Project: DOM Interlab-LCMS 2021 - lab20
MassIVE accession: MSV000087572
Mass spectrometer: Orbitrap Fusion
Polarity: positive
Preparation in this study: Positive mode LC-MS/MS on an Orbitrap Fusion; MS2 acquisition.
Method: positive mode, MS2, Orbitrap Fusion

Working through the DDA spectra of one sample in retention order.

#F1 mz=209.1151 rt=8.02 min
(209.115 | 100) C12H17O3+ precursor|(191.104 | 82) C12H15O2+ loss of H2O|(181.120 | 37) C11H17O2+ loss of CO|(163.110 | 71) C11H15O+ loss of CH2O2|(153.126 | 30) C10H17O+ loss of C2O2|(149.094 | 43) C10H13O+ loss of C2H4O2|(145.099 | 33) C11H13+ loss of CH2O2 + H2O|(135.115 | 36) C10H15+ loss of C2H2O3|(131.084 | 24) C10H11+ loss of C2H6O3|(125.058 | 26) C7H9O2+ loss of C5H8O
What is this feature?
Composition C12H17O3+; not identified further.

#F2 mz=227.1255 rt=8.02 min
(227.125 | 28) C12H19O4+ precursor|(209.115 | 12) C12H17O3+ loss of H2O|(191.104 | 19) C12H15O2+ loss of 2 H2O|(181.120 | 51) C11H17O2+ loss of CH2O2|(173.094 | 7) C12H13O+ loss of 3 H2O|(163.110 | 38) C11H15O+ loss of CH2O2 + H2O|(153.126 | 100) C10H17O+ loss of C2H2O3|(145.099 | 15) C11H13+ loss of CH6O4|(135.115 | 34) C10H15+ loss of C2H4O4|(121.100 | 8) C9H13+
What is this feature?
Composition C12H19O4+; not identified further.

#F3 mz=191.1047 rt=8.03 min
(191.104 | 100) C12H15O2+ precursor|(173.094 | 46) C12H13O+ loss of H2O|(163.110 | 85) C11H15O+ loss of CO|(155.084 | 9) C12H11+ loss of 2 H2O|(149.094 | 15) C10H13O+ loss of C2H2O|(145.099 | 58) C11H13+ loss of CH2O2|(135.115 | 20) C10H15+ loss of C2O2|(131.084 | 46) C10H11+ loss of C2H4O2|(129.068 | 10) C10H9+ loss of C2H6O2|(121.100 | 21) C9H13+ loss of C3H2O2
What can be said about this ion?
Composition C12H15O2+; not identified further. Co-elutes with F1, which gives this ion as a fragment: possibly formed in the source.

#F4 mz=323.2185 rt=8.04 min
(305.207 | 7) C19H29O3+ loss of H2O|(291.191 | 25) C18H27O3+ loss of CH4O|(273.182 | 100) C18H25O2+ loss of CH6O2|(263.197 | 8) C17H27O2+ loss of C2H4O2|(255.171 | 9) C18H23O+ loss of CH8O3|(245.187 | 17) C17H25O+ loss of C2H6O3|(175.110 | 7) C12H15O+|(173.130 | 9) C13H17+|(161.094 | 18) C11H13O+|(133.100 | 11) C10H13+
What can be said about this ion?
Composition C19H31O4+; not identified further.

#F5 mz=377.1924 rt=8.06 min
(377.190 | 100) C21H29O6+ precursor|(359.181 | 24) C21H27O5+ loss of H2O|(345.165 | 43) C20H25O5+ loss of CH4O|(327.155 | 25) C20H23O4+ loss of CH6O2|(317.171 | 25) C19H25O4+ loss of C2H4O2|(299.161 | 29) C19H23O3+ loss of C2H6O3|(285.145 | 24) C18H21O3+ loss of C3H8O3|(285.109 | 17)|(271.166 | 18) C18H23O2+|(257.151 | 23) C17H21O2+
Annotation?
Composition C21H29O6+; not identified further.

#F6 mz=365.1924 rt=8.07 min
(365.190 | 100) C20H29O6+ precursor|(333.165 | 16) C19H25O5+ loss of CH4O|(315.155 | 12) C19H23O4+ loss of CH6O2|(306.206 | 14)|(305.171 | 10) C18H25O4+ loss of C2H4O2|(287.161 | 14) C18H23O3+ loss of C2H6O3|(273.145 | 12) C17H21O3+ loss of C3H8O3|(273.109 | 11)|(259.130 | 9) C16H19O3+|(245.114 | 10) C15H17O3+
Annotation?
Composition C20H29O6+; not identified further.

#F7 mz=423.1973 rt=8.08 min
(423.195 | 100) C22H31O8+ precursor|(391.170 | 25) C21H27O7+ loss of CH4O|(373.160 | 16) C21H25O6+ loss of CH6O2|(363.175 | 11) C20H27O6+ loss of C2H4O2|(359.145 | 12) C20H23O6+ loss of C2H8O2|(345.166 | 22) C20H25O5+ loss of C2H6O3|(331.150 | 17) C19H23O5+ loss of C3H8O3|(313.140 | 16) C19H21O4+|(285.145 | 14) C18H21O3+|(271.130 | 12) C17H19O3+
Identity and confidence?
C22H31O8+; most likely C22H30O8 as [M+H]+. No structure assigned.

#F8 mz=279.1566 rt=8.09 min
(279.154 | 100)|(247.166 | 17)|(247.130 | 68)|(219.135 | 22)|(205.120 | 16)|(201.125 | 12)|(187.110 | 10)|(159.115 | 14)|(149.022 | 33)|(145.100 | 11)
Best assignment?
Unknown.
